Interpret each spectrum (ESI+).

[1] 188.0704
100.0273(7)
105.0695(3) = C8H9+ loss of C3HNO2
105.9231(5)
116.0618(8) = C9H8+•
116.9515(6)
118.0639(14) = C8H8N+ loss of C3H2O2
129.0814(4)
140.0303(5)
143.1174(5)
144.0811(7) = C10H10N+ loss of CO2
146.0599(42) = C9H8NO+ loss of C2H2O
147.0547(5)
161.0820(4)
170.0546(4)
171.1088(5)
177.0160(8)
184.1196(8)
188.0705(100) = precursor
ID: Composition C11H10NO2+; not identified further. tR 51 s.

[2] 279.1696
86.0969(13) = C5H12N+ loss of C10H11NO3
120.0803(100) = C8H10N+ loss of C7H13NO3
121.0831(25)
130.0815(5)
157.1192(4)
189.0766(4)
191.0874(5)
203.1086(5)
221.1308(6)
222.1465(4) = C13H20NO2+ loss of C2H3NO
233.1626(15) = C14H21N2O+ loss of CH2O2
235.1364(4)
236.1086(4)
261.1533(6)
263.1581(4)
266.0677(4)
270.1520(5)
279.1680(43) = precursor
ID: C15H23N2O3+; most likely C15H22N2O3 as [M+H]+. No structure assigned. Class: Carboxylic acids and derivatives. tR 144 s.

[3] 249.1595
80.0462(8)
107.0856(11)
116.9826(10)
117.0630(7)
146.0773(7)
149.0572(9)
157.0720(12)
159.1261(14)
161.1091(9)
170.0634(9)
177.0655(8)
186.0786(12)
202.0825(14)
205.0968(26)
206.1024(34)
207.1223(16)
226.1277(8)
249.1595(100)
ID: Not annotated. tR 144 s.

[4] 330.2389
84.0809(7) = C5H10N+
86.0951(8) = C5H12N+
110.0732(8)
171.1506(69)
172.1547(18)
173.1275(40) = C8H17N2O2+ loss of C8H15NO2
174.1341(11)
185.1678(12)
199.1440(100) = C10H19N2O2+ loss of C6H13NO2
200.1453(14)
201.1218(22) = C9H17N2O3+ loss of C7H15NO
213.1594(16) = C11H21N2O2+ loss of C5H11NO2
217.1542(12) = C10H21N2O3+ loss of C6H11NO
231.1712(24) = C14H21N3+•
240.1293(10)
245.1505(7)
314.0953(11)
330.2390(11) = precursor
ID: C16H32N3O4+; most likely C16H31N3O4 as [M+H]+. No structure assigned. tR 147 s.
Candidates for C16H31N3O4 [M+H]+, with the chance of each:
Val-Val-Ile, CCC(C)C(NC(=O)C(NC(=O)C(N)C(C)C)C(C)C)C(=O)O (0.16)
Val-Val-Leu, CC(C)CC(NC(=O)C(NC(=O)C(N)C(C)C)C(C)C)C(=O)O (0.12)
none of these (0.72)

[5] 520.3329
86.0940(9)
87.0450(15)
89.0601(61) = C4H9O2+
108.0801(8)
120.0827(13)
133.0857(100) = C6H13O3+
147.1658(9)
177.1139(72) = C11H15NO+•
187.0688(9)
196.0931(9)
215.1316(10)
221.1342(21)
300.1223(11)
327.2227(9)
340.1603(9)
459.2743(12)
503.3080(64)
520.3397(16)
ID: Composition C22H50NO12+; not identified further. Class: Organooxygen compounds. tR 153 s.

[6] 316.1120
86.0940(1)
109.0848(1)
121.0819(2)
134.0444(1)
136.0754(5) = C8H10NO+ loss of C8H8N2OS
137.0823(5) = C8H11NO+•
138.0657(1)
149.0694(18) = C8H9N2O+ loss of C8H9NOS
150.0711(2)
154.0862(4)
168.0477(21) = C8H10NOS+ loss of C8H8N2O
169.0511(2)
170.0560(2)
282.1277(1)
283.1329(5)
284.1365(2)
301.1573(1)
316.1118(100) = precursor
ID: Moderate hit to Omeprazole 4-desmethylthioether, COc1ccc2[nH]c(SCc3[nH]cc(C)c(=O)c3C)nc2c1; C16H17N3O2S as [M+H]+. The formula is firmer than the structure. tR 154 s.

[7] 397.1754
91.0533(3) = C7H7+
117.0684(3) = C9H9+
118.0645(9) = C8H8N+
130.0644(5) = C9H8N+
131.0719(3)
144.0808(4) = C10H10N+
164.0690(6) = C9H10NO2+
190.0855(36) = C11H12NO2+
191.0879(3)
272.1276(2)
351.1702(100) = C21H23N2O3+ loss of CH2O2
352.1727(21)
353.1747(3)
397.1754(90) = precursor
ID: Tentative: Benazeprilat (C22H24N2O5, [M+H]+), O=C(O)CN1C(=O)C(NC(CCc2ccccc2)C(=O)O)CCc2ccccc21, or a close isomer. tR 162 s.

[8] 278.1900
84.0781(2)
91.0547(3) = C7H7+ loss of C13H17N
105.0713(2)
117.0682(2)
129.0684(3) = C10H9+ loss of C10H15N
155.0848(2) = C12H11+ loss of C8H13N
178.0779(3) = C14H10+•
179.0883(4)
189.0655(3)
190.0750(2)
191.0848(5) = C15H11+ loss of C5H13N
193.0969(2)
202.0762(3)
203.0866(3)
217.1029(3)
233.1328(22) = C18H17+ loss of C2H7N
234.1391(5)
278.1903(100) = precursor
ID: Composition C20H24N+; not identified further. tR 193 s.

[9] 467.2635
142.0752(29)
143.0834(34)
155.0863(41)
157.1001(100) = C12H13+
159.1142(29)
167.0855(30) = C13H11+
168.0922(26) = C13H12+•
181.1027(26)
183.1148(49)
199.1494(35)
203.1072(50)
209.1312(50) = C16H17+
233.1319(55) = C18H17+
245.1521(99) = C16H21O2+
251.1415(87) = C18H19O+
269.1537(97)
273.1463(56) = C17H21O3+ loss of C8H18O5
315.1584(29)
ID: C25H39O8+; most likely C25H38O8 as [M+H]+. No structure assigned. tR 194 s.

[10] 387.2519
97.0634(9) = C6H9O+
109.0620(8)
130.0762(5)
145.1005(6) = C11H13+
147.0823(5)
185.1309(8) = C14H17+
213.1193(7)
229.1591(5) = C16H21O+ loss of C8H14O3
273.1821(6) = C18H25O2+ loss of C6H10O2
323.2359(64) = C23H31O+ loss of CH2O2 + H2O
324.2451(10)
333.2280(8)
341.2485(5)
351.2325(34) = C24H31O2+ loss of 2 H2O
352.2363(9)
369.2430(100) = C24H33O3+ loss of H2O
370.2483(38)
387.2527(32) = precursor
ID: Composition C24H35O4+; not identified further. tR 217 s.

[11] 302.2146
79.0530(9) = C6H7+
83.0845(13) = C6H11+
95.0835(15)
97.1010(20) = C7H13+
107.0848(24) = C8H11+ loss of C8H21NO2S
109.1015(17) = C8H13+ loss of C8H19NO2S
133.0998(14) = C10H13+ loss of C6H19NO2S
141.0865(11)
147.1119(16)
151.1091(9)
163.1496(17)
165.1638(100) = C12H21+ loss of C4H11NO2S
189.1645(39)
190.1647(23)
207.1726(69) = C14H23O+ loss of C2H9NOS
215.0569(10)
285.1896(48)
302.2132(24) = precursor
ID: Composition C16H32NO2S+; not identified further. tR 222 s.

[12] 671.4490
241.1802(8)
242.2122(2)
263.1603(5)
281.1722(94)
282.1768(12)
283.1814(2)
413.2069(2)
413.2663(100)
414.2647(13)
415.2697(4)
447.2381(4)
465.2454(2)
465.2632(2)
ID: Unassigned. tR 225 s.

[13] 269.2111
81.0686(5) = C6H9+ loss of C10H20O3
93.0738(5)
95.0460(6)
109.0998(4) = C8H13+ loss of C8H16O3
119.0866(4)
123.1156(7) = C9H15+ loss of C7H14O3
135.0821(5)
135.1220(6)
141.1272(14) = C9H17O+ loss of C7H12O2
191.1790(15) = C14H23+ loss of C2H6O3
205.1953(13) = C15H25+ loss of CH2O2 + H2O
215.1833(8)
223.2051(18) = C15H27O+ loss of CH2O2
224.2104(5)
233.1913(43)
251.1992(100) = C16H27O2+ loss of H2O
252.2051(22)
269.2124(23) = precursor
ID: Composition C16H29O3+; not identified further. tR 246 s.

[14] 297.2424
79.0526(4)
81.0685(4) = C6H9+
99.0798(18) = C6H11O+ loss of C12H22O2
113.0966(4)
137.1328(4)
147.1135(9)
153.1286(4)
163.1144(5)
163.1426(5)
165.1296(13)
173.1344(5)
181.1592(7)
243.2099(12) = C18H27+ loss of 3 H2O
261.2217(15) = C18H29O+ loss of 2 H2O
262.2272(7)
279.2316(100) = C18H31O2+ loss of H2O
280.2369(15)
297.2409(13) = precursor
ID: C18H33O3+; most likely C18H32O3 as [M+H]+. No structure assigned. Class: Fatty Acyls. tR 319 s.

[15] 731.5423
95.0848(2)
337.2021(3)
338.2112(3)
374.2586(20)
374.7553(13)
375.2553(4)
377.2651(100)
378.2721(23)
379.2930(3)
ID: Composition C42H76NaO8+; not identified further. tR 361 s.

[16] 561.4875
81.0696(87) = C6H9+
83.0848(100) = C6H11+
93.0699(33) = C7H9+
95.0848(70) = C7H11+
97.1013(62) = C7H13+
109.1014(77) = C8H13+
111.1134(62)
119.0856(33) = C9H11+
121.1011(45) = C9H13+
133.0988(39)
135.1154(46) = C10H15+
137.1325(43) = C10H17+
147.1152(34) = C11H15+
207.1756(41)
263.2388(95)
281.2481(37) = C18H33O2+
559.3892(73)
561.4828(86) = precursor
ID: Composition C36H65O4+; not identified further. Class: Fatty Acyls. tR 390 s.

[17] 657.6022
81.0683(3)
83.0851(4)
95.0849(3)
97.1000(4) = C7H13+
107.0857(2)
109.1001(3)
111.1170(3)
121.1011(5) = C9H13+
135.1154(5) = C10H15+
149.1328(5) = C11H17+
163.1493(3)
247.2422(12) = C18H31+
248.2437(2)
265.2527(16) = C18H33O+
266.2563(3)
311.2943(100) = C20H39O2+
312.2971(21)
313.3003(2)
ID: Composition C40H81O6+; not identified further. Class: Fatty Acyls. tR 415 s.

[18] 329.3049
81.0693(19) = C6H9+
83.0852(25) = C6H11+
95.0843(17) = C7H11+
97.1005(36) = C7H13+
109.1003(18) = C8H13+
111.1153(22)
121.1003(27) = C9H13+
125.0942(13)
125.1320(14) = C9H17+
135.1156(23) = C10H15+ loss of C10H26O3
149.1325(25) = C11H17+ loss of C9H24O3
163.1488(17)
247.2422(100) = C18H31+ loss of C2H10O3
248.2442(23)
265.2518(92) = C18H33O+ loss of C2H8O2
266.2538(23)
311.2929(56) = C20H39O2+ loss of H2O
312.2990(20)
ID: C20H41O3+; most likely C20H40O3 as [M+H]+. No structure assigned. Class: Fatty Acyls. tR 415 s.
Candidates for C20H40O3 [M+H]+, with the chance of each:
ethyl 12-hydroxyoctadecanoate, CCCCCCC(O)CCCCCCCCCCC(=O)OCC (0.09)
ethyl 10-hydroxyoctadecanoate, CCCCCCCCC(O)CCCCCCCCC(=O)OCC (0.07)
ethyl 9-hydroxyoctadecanoate, CCCCCCCCCC(O)CCCCCCCC(=O)OCC (0.06)
none of these (0.78)

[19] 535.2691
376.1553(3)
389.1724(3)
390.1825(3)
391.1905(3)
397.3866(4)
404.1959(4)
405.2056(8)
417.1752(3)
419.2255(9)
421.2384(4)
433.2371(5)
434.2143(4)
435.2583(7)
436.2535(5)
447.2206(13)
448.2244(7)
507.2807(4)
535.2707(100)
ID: No annotation. tR 418 s.

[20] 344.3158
81.0689(13) = C6H9+
83.0849(14) = C6H11+
95.0912(16)
97.1010(17) = C7H13+
125.1324(13) = C9H17+
141.1259(22) = C9H17O+
161.1311(18) = C12H17+ loss of C8H25NO3
167.1434(9) = C11H19O+ loss of C9H23NO2
179.1532(11)
180.1546(13)
223.1485(10)
246.2318(11) = C18H30+•
253.2498(50) = C17H33O+ loss of C3H9NO2
263.2280(12)
265.2448(10)
281.2499(20)
299.2572(100) = C18H35O3+ loss of C2H7N
300.2610(43)
ID: Composition C20H42NO3+; not identified further. tR 424 s.

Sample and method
Source: Homo sapiens
Mass spectrometer: maXis
Study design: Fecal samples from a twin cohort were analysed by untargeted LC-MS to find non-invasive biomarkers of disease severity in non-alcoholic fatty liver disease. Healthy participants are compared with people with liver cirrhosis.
Run details: extract: methanol-water (1:1); clinical group: liver cirrhosis; method: reverse phase C18, ESI positive, maXis II; material: feces
Data set: twin study
